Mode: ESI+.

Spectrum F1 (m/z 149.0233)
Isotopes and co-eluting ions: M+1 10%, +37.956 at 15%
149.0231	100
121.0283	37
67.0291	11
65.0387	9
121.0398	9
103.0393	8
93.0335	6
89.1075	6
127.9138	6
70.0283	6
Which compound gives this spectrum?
Assigned ions: 121.0283 C7H5O2+, 93.0335 C6H5O+, 65.0387 C5H5+. Ion formula C8H5O3+; adduct and structure open. May be an in-source fragment. (p = 1.00). Retention 22.4 min. Energy setting: 25.

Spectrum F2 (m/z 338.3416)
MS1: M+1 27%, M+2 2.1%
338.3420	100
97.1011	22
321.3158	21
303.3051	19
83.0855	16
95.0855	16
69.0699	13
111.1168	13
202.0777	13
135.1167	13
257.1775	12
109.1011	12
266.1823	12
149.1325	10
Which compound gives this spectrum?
Main product ions: 321.3158 C22H41O+, 303.3051 C22H39+, 97.1011 C7H13+, 83.0855 C6H11+. [M+H]+ of FA 22:1 amide, C22H43NO. (p = 0.91). Retention 21.8 min. Energy setting: 25.

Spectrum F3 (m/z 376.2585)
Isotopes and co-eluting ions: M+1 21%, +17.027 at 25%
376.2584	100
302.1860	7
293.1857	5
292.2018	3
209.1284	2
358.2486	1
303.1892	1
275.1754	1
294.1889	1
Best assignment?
Fragment formulas: 302.1860 C17H24N3O2+, 293.1857 C16H25N2O3+, 292.2018 C16H26N3O2+. Ion formula C21H34N3O3+; adduct and structure open. Class: Benzene and substituted derivatives. (p = 0.93). Retention 19.8 min. Energy setting: 25.

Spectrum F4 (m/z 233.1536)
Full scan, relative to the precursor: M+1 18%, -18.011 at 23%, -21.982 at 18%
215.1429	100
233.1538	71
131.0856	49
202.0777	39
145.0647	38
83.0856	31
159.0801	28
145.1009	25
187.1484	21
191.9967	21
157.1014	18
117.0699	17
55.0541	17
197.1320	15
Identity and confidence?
Assigned ions: 215.1429 C15H19O+, 131.0856 C10H11+. Likely formula C15H20O2 ([M+H]+, ion C15H21O2+). (p = 0.96). Retention 22.6 min. Energy setting: 25.

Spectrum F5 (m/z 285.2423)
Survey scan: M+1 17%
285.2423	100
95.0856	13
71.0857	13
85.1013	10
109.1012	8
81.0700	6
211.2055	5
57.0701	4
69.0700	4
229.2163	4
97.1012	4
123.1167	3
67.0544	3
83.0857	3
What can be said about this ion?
Ion formula C17H33O3+; adduct and structure open. Class: Glycerolipids. (p = 1.00). Retention 25.4 min. Energy setting: 25.

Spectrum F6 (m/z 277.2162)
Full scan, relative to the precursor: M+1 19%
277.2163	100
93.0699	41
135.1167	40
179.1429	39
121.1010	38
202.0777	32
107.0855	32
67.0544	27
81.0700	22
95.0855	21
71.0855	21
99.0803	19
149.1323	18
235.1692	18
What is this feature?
Fragments: 179.1429 C12H19O+, 135.1167 C10H15+, 121.1010 C9H13+, 107.0855 C8H11+, 93.0699 C7H9+, 67.0544 C5H7+. Ion formula C18H29O2+; adduct and structure open. (p = 1.00). Retention 23.7 min. Energy setting: 25.

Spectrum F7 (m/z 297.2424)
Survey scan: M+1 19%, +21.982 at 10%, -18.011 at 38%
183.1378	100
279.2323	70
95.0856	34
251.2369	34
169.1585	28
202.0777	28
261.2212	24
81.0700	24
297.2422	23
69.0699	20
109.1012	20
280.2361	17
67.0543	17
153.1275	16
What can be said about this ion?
Main product ions: 279.2323 C18H31O2+, 251.2369 C17H31O+, 183.1378 C11H19O2+, 95.0856 C7H11+. Ion formula C18H33O3+; adduct and structure open. (p = 1.00). Retention 25.0 min. Energy setting: 25.

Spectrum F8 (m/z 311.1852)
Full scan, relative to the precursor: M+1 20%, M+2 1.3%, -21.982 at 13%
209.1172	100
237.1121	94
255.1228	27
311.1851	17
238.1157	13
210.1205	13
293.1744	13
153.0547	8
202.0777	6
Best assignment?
Best ion formula, uncertain: C17H27O5+. (p = 0.83). Retention 19.5 min. Energy setting: 25.

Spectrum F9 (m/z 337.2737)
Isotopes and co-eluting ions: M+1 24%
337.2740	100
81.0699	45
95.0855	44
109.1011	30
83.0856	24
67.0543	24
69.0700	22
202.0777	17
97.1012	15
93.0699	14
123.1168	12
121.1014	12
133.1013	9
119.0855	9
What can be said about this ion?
Ion formula C21H37O3+; adduct and structure open. (p = 0.99). Retention 26.8 min. Energy setting: 25.

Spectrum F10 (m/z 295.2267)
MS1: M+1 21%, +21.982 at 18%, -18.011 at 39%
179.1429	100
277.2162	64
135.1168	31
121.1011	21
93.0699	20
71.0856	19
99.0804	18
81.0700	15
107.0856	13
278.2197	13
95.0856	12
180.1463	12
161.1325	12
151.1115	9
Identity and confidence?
Main product ions: 277.2162 C18H29O2+, 179.1429 C12H19O+, 135.1168 C10H15+, 121.1011 C9H13+, 93.0699 C7H9+, 71.0856 C5H11+. C18H30O3, seen as [M+H]+: FA 18:3;O. Class: fatty acid. Retention 23.6 min. Energy setting: 25.

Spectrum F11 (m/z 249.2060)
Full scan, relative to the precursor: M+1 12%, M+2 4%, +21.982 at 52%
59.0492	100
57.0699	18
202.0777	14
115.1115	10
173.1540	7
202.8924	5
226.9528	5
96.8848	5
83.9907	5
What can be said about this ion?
Peaks explained: 173.1540 C10H21O2+, 115.1115 C7H15O+, 59.0492 C3H7O+, 57.0699 C4H9+. Likely formula C13H28O4 ([M+H]+, ion C13H29O4+). Class: Organooxygen compounds. (p = 0.97). Retention 18.4 min. Energy setting: 25.
Possible structures for C13H28O4 [M+H]+ (probability): Tri(propylene glycol) butyl ether, CCCCOCC(C)OCC(C)OCC(C)O 0.11; 2-[2-(2-butoxypropoxy)propoxy]propan-1-ol, CCCCOC(C)COC(C)COC(C)CO 0.04; 3-[3-(3-butoxypropoxy)propoxy]propan-1-ol, CCCCOCCCOCCCOCCCO 0.03; not listed 0.82

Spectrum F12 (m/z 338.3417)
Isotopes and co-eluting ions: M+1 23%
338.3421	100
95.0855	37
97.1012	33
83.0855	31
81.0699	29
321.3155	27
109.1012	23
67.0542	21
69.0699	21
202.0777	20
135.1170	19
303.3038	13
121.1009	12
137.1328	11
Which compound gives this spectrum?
Peaks explained: 321.3155 C22H41O+, 109.1012 C8H13+, 97.1012 C7H13+, 95.0855 C7H11+, 83.0855 C6H11+, 81.0699 C6H9+. Likely formula C22H43NO ([M+H]+, ion C22H44NO+). Class: Fatty Acyls. (p = 0.92). Retention 26.8 min. Energy setting: 25.

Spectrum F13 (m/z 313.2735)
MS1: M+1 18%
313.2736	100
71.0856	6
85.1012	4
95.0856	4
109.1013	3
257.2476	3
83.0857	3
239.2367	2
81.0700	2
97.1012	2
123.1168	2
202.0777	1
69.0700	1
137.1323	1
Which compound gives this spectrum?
Assigned ions: 95.0856 C7H11+, 85.1012 C6H13+, 71.0856 C5H11+. Ion formula C19H37O3+; adduct and structure open. Class: Glycerolipids. (p = 1.00). Retention 28.0 min. Energy setting: 25.

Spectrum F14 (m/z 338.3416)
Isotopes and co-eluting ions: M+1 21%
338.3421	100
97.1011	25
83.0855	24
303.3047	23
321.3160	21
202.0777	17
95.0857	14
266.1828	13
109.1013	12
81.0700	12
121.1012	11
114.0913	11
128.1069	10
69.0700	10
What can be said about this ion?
Fragments: 303.3047 C22H39+, 97.1011 C7H13+, 83.0855 C6H11+. [M+H]+ of FA 22:1 amide, C22H43NO. (p = 0.93). Retention 25.5 min. Energy setting: 25.

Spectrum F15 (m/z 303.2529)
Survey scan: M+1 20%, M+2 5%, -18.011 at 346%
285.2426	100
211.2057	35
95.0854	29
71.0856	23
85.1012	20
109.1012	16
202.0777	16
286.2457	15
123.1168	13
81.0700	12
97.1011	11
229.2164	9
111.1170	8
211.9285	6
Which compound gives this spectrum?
[M+H]+ of C17H34O4. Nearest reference: MG 14:0; the fit is partial. (monoacylglycerol). Retention 25.4 min. Energy setting: 25.

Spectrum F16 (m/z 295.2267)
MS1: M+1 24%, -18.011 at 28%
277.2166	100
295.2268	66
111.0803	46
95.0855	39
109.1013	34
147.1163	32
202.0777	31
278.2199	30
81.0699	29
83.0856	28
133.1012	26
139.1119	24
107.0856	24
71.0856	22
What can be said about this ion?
Fragment formulas: 277.2166 C18H29O2+, 147.1163 C11H15+, 111.0803 C7H11O+, 109.1013 C8H13+, 95.0855 C7H11+, 81.0699 C6H9+. Likely formula C18H30O3 ([M+H]+, ion C18H31O3+). (p = 0.85). Retention 20.6 min. Energy setting: 25.

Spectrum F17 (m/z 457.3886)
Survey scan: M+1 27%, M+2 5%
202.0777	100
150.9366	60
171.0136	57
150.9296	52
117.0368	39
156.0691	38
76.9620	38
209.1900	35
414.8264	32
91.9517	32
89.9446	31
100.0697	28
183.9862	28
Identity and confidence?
Not annotated. Retention 27.9 min. Energy setting: 25.

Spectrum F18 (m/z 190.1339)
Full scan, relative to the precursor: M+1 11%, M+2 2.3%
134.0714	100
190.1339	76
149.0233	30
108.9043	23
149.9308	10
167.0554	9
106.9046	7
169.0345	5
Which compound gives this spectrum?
Unassigned. Retention 19.2 min. Energy setting: 25.

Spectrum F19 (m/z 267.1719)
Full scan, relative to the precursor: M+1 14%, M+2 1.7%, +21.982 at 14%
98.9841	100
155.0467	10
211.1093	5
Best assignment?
[M+H]+ of C12H27O4P: Tributyl phosphate, CCCCOP(=O)(OCCCC)OCCCC, or an isomer much like it. Class: Organic phosphoric acids and derivatives. (p = 0.91). Retention 23.0 min. Energy setting: 25.
Possible structures for C12H27O4P [M+H]+ (probability): Tributyl phosphate, CCCCOP(=O)(OCCCC)OCCCC 0.46; not listed 0.54

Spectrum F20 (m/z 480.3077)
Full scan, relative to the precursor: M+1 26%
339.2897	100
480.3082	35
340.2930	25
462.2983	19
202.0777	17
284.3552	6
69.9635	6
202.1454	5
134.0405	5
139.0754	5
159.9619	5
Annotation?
Fragments are those of a lysophosphatidylethanolamine. Mass fits LPE 18:1, C23H46NO7P, as [M+H]+. Retention 23.2 min. Energy setting: 25.

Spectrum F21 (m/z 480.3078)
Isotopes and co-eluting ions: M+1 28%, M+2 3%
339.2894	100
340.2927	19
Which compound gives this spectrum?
lysophosphatidylethanolamine; LPE 18:1; C23H46NO7P; [M+H]+. Retention 22.8 min. Energy setting: 25.

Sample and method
Species: Homo sapiens
Instrument: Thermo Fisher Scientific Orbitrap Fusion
Study design: The study asks whether maternal vitamin D status relates to neuroactive metabolites in breast milk and in the stool of breastfed infants. Three mother-infant dyads with sufficient and three with deficient maternal serum vitamin D were compared by untargeted LC-MS/MS of milk and stool.
Clinical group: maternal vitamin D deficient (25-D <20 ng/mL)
Extract: methanol
Material: breast milk
Sample: vitamin d status: Low; sample source: Maternal Breast Milk MS Ionization
Data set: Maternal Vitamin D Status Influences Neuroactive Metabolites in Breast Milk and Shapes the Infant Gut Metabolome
